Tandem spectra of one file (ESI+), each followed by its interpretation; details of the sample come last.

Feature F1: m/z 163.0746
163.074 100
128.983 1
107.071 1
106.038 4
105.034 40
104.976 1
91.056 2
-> Ion formula C10H11O2+; adduct and structure open. Estimated probability 1.00. Retention time: 4.1 min.
Peak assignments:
105.034: C7H5O+
163.074: C10H11O2+ (precursor)
Ranked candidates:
Allyl benzoate, C=CCOC(=O)c1ccccc1 as [M+H]+: 0.38
Benzoylacetone, CC(=O)CC(=O)c1ccccc1 as [M+H]+: 0.11
3-hydroxypropyl benzoate, O=C(OCCCO)c1ccccc1 as [M+H-H2O]+: 0.06
something else: 0.45

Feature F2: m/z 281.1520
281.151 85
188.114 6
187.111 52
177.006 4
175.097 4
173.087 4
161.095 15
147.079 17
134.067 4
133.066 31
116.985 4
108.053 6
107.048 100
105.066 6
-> Ion formula C19H21O2+; adduct and structure open. Estimated probability 0.98. Retention time: 3.2 min.
Peak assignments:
107.048: C7H7O+
133.066: C9H9O+
147.079: C10H11O+
161.095: C11H13O+
187.111: C13H15O+
281.151: C19H21O2+ (precursor)

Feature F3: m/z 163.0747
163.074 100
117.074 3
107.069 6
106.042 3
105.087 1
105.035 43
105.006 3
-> Ion formula C10H11O2+; adduct and structure open. Estimated probability 1.00. Retention time: 4.0 min.
Peak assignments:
105.035: C7H5O+
163.074: C10H11O2+ (precursor)
Ranked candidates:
Allyl benzoate, C=CCOC(=O)c1ccccc1 as [M+H]+: 0.38
Benzoylacetone, CC(=O)CC(=O)c1ccccc1 as [M+H]+: 0.11
3-hydroxypropyl benzoate, O=C(OCCCO)c1ccccc1 as [M+H-H2O]+: 0.06
something else: 0.45

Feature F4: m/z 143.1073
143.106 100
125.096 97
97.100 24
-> Ion C8H15O2+, likely [M+H]+ of C8H14O2; structure open. Class: Lactones. Estimated probability 0.95. Retention time: 3.4 min.
Peak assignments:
97.100: C7H13+
125.096: C8H13O+
143.106: C8H15O2+ (precursor)
Ranked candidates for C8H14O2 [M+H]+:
gamma-Octanolactone, CCCCC1CCC(=O)O1: 0.24
CCCC1CCCC(=O)O1: 0.10
3,6,6-trimethyloxan-2-one, CC1CCC(C)(C)OC1=O: 0.04
something else: 0.62

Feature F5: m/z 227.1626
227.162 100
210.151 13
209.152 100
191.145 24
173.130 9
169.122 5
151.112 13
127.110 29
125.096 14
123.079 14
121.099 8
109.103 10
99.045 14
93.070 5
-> Ion formula C13H23O3+; adduct and structure open. Estimated probability 1.00. Retention time: 3.0 min.
Peak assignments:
93.070: C7H9+
99.045: C5H7O2+
125.096: C8H13O+
127.110: C8H15O+
151.112: C10H15O+
169.122: C10H17O2+
191.145: C13H19O+
209.152: C13H21O2+
227.162: C13H23O3+ (precursor)

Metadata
Source: Homo sapiens
Mass spectrometer: maXis
Sample metadata: extract: 80% methanol; clinical group: deceased; treatment: decomposition of donor body outdoors; method: reverse phase C18, positive ESI, maXis II; material: skin swab
Data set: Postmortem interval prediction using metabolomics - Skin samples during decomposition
